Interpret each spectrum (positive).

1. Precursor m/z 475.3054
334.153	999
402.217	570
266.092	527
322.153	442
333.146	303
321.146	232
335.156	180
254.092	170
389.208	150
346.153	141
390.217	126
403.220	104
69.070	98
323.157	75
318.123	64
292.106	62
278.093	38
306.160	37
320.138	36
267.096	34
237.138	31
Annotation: Likely formula C29H35N3O2 ([M+NH4]+, ion C29H39N4O2+). Likely class: Indoles and derivatives. tR 10.7 min.
Peak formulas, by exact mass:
- 69.070: C5H9+
- 254.092: C14H12N3O2+
- 266.092: C15H12N3O2+
- 318.123: C19H16N3O2+
- 321.146: C19H19N3O2+•
- 322.153: C19H20N3O2+
- 333.146: C20H19N3O2+•
- 334.153: C20H20N3O2+
- 346.153: C21H20N3O2+
- 389.208: C24H27N3O2+•
- 390.217: C24H28N3O2+
- 402.217: C25H28N3O2+

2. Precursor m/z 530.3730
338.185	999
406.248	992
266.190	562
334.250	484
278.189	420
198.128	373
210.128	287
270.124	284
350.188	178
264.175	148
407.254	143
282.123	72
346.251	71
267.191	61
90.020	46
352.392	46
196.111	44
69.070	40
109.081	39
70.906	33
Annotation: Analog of echinulin (C=CC(C)(C)c1[nH]c2c(CC=C(C)C)cc(CC=C(C)C)cc2c1CC1NC(=O)C(C)NC1=O); mass difference +68.0626, +C5H8. (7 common, 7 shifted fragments) Likely C34H47N3O2, observed as [M+H]+. Treat the relationship as a lead only. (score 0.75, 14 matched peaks). tR 10.7 min.
Peak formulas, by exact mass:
- 196.111: C14H14N+
- 198.128: C14H16N+
- 210.128: C15H16N+
- 264.175: C19H22N+
- 266.190: C19H24N+
- 270.124: C15H16N3O2+
- 278.189: C20H24N+
- 282.123: C16H16N3O2+
- 334.250: C19H32N3O2+
- 338.185: C20H24N3O2+
- 346.251: C25H32N+
- 350.188: C21H24N3O2+
- 406.248: C25H32N3O2+

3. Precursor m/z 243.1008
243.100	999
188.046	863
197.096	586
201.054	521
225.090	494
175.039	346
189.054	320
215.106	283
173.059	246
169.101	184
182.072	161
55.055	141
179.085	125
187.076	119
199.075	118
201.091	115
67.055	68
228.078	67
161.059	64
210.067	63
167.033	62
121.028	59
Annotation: The ion is C15H15O3+. tR 10.8 min.
Peak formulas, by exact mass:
- 55.055: C4H7+
- 67.055: C5H7+
- 121.028: C7H5O2+
- 161.059: C10H9O2+
- 169.101: C13H13+
- 173.059: C11H9O2+
- 175.039: C10H7O3+
- 179.085: C14H11+
- 182.072: C13H10O+•
- 187.076: C12H11O2+
- 188.046: C11H8O3+•
- 189.054: C11H9O3+
- 197.096: C14H13O+
- 199.075: C13H11O2+
- 201.054: C12H9O3+
- 201.091: C13H13O2+
- 215.106: C14H15O2+
- 225.090: C15H13O2+
- 243.100: C15H15O3+ (precursor)

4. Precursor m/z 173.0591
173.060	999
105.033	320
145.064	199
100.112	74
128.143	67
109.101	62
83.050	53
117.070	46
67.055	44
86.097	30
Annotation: The ion is C11H9O2+. Possibly formed in the source. tR 10.8 min.
Peak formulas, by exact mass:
- 105.033: C7H5O+
- 117.070: C9H9+
- 145.064: C10H9O+
- 173.060: C11H9O2+ (precursor)

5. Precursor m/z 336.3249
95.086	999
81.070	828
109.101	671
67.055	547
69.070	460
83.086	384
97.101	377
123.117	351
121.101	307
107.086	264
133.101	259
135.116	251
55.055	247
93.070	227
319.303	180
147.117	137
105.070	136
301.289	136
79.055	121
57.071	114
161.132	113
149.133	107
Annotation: The ion is C22H42NO+. tR 10.8 min.
Peak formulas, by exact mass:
- 55.055: C4H7+
- 57.071: C4H9+
- 67.055: C5H7+
- 69.070: C5H9+
- 79.055: C6H7+
- 81.070: C6H9+
- 83.086: C6H11+
- 93.070: C7H9+
- 95.086: C7H11+
- 97.101: C7H13+
- 105.070: C8H9+
- 107.086: C8H11+
- 109.101: C8H13+
- 121.101: C9H13+
- 123.117: C9H15+
- 133.101: C10H13+
- 135.116: C10H15+
- 147.117: C11H15+
- 149.133: C11H17+
- 161.132: C12H17+
- 301.289: C22H37+

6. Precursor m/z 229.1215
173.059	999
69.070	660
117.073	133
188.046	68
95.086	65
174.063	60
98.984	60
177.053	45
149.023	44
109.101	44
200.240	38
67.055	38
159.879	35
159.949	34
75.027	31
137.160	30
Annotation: Likely formula C15H16O2 ([M+H]+, ion C15H17O2+). tR 10.8 min.
Peak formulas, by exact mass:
- 69.070: C5H9+
- 95.086: C7H11+
- 109.101: C8H13+
- 173.059: C11H9O2+
Candidates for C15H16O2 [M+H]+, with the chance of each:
- a 2-demethylmenaquinol, CC(C)=CCc1cc(O)c2ccccc2c1O, p=0.36
- 1-(3-methylbut-2-enyl)naphthalene-2,7-diol, CC(C)=CCc1c(O)ccc2ccc(O)cc12, p=0.03
- something else, p=0.61

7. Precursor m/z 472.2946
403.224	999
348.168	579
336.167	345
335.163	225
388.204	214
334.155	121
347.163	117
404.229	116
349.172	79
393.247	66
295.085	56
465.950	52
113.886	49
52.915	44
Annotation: Likely formula C30H37N3O2 ([M+H]+, ion C30H38N3O2+). tR 10.9 min.
Peak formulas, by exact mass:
- 334.155: C20H20N3O2+
- 335.163: C20H21N3O2+•
- 347.163: C21H21N3O2+•
- 388.204: C24H26N3O2+
- 403.224: C25H29N3O2+•

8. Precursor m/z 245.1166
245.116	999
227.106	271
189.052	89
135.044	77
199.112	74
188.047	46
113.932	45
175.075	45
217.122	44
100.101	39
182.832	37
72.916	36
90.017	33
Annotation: The ion is C15H17O3+. tR 11.0 min.
Peak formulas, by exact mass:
- 135.044: C8H7O2+
- 175.075: C11H11O2+
- 188.047: C11H8O3+•
- 199.112: C14H15O+
- 217.122: C14H17O2+
- 227.106: C15H15O2+
- 245.116: C15H17O3+ (precursor)

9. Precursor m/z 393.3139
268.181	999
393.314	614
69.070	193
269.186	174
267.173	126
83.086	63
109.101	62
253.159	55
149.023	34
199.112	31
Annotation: The ion is C28H41O+. Likely class: Steroids and steroid derivatives. tR 11.1 min.
Peak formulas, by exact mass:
- 69.070: C5H9+
- 83.086: C6H11+
- 109.101: C8H13+
- 253.159: C18H21O+
- 267.173: C19H23O+
- 268.181: C19H24O+•
- 393.314: C28H41O+ (precursor)
Candidates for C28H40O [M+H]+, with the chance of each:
- CC(C)C(C)C=CC(C)C1CC=C2C3=C(CCC21C)C1(C)CCC(=O)C=C1CC3 (in silico), p=0.10
- something else, p=0.90

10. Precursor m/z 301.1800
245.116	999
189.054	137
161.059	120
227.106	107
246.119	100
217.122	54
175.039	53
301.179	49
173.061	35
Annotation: C19H24O3, [M+H]+, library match (level 2). SMILES CCCC=CC=Cc1c(O)cc(C=CC(C)C)c(O)c1C=O. tR 11.2 min.
Peak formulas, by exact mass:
- 161.059: C10H9O2+
- 173.061: C11H9O2+
- 175.039: C10H7O3+
- 189.054: C11H9O3+
- 217.122: C14H17O2+
- 227.106: C15H15O2+
- 245.116: C15H17O3+
- 301.179: C19H25O3+ (precursor)

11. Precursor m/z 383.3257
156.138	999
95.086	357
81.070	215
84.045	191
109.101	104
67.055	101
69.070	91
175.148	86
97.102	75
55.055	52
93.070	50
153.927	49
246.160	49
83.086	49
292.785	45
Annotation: C22H43N2O3+ fits the precursor and fragments; [M+H]+ of C22H42N2O3. Structure not assigned. tR 11.6 min.
Peak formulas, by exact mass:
- 55.055: C4H7+
- 67.055: C5H7+
- 69.070: C5H9+
- 81.070: C6H9+
- 83.086: C6H11+
- 84.045: C4H6NO+
- 93.070: C7H9+
- 95.086: C7H11+
- 97.102: C7H13+
- 109.101: C8H13+
- 156.138: C9H18NO+
- 175.148: C13H19+

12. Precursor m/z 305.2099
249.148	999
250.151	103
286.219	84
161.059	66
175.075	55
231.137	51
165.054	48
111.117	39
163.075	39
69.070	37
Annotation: Level 3: C19H28O3 | [M+H]+ | Flavoglaucin or isomer | CCCCCCCc1c(O)cc(CC=C(C)C)c(O)c1C=O Ambiguous: CCCC=CCCc1c(O)cc(CCC(C)C)c(O)c1C=O fits too. Belongs to Lipids and lipid-like molecules / Prenol lipids. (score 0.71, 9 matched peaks). tR 11.8 min.
Peak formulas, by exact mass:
- 161.059: C10H9O2+
- 163.075: C10H11O2+
- 165.054: C9H9O3+
- 175.075: C11H11O2+
- 231.137: C15H19O2+
- 249.148: C15H21O3+

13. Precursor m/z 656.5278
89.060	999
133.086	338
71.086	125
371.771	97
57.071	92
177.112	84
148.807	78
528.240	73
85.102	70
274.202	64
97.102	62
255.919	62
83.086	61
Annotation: Likely formula C34H70O10 ([M+NH4]+, ion C34H74NO10+). Likely class: Organooxygen compounds. tR 11.9 min.
Peak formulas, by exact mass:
- 57.071: C4H9+
- 71.086: C5H11+
- 83.086: C6H11+
- 85.102: C6H13+
- 97.102: C7H13+
- 274.202: C14H28NO4+
Candidates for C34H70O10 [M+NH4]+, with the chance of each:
- CCCCCCCCCCCCCCCCOCCOCCOCCOCCOCCOCCOCCOCCOCCO, p=0.51
- something else, p=0.49

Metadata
Organisms in the study include: Bacteria, Fungi
MS platform: Q Exactive Plus
Preparation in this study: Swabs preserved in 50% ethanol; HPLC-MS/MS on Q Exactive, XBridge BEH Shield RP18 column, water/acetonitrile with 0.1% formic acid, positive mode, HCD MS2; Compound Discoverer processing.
Material: building material coupon swab
Setting: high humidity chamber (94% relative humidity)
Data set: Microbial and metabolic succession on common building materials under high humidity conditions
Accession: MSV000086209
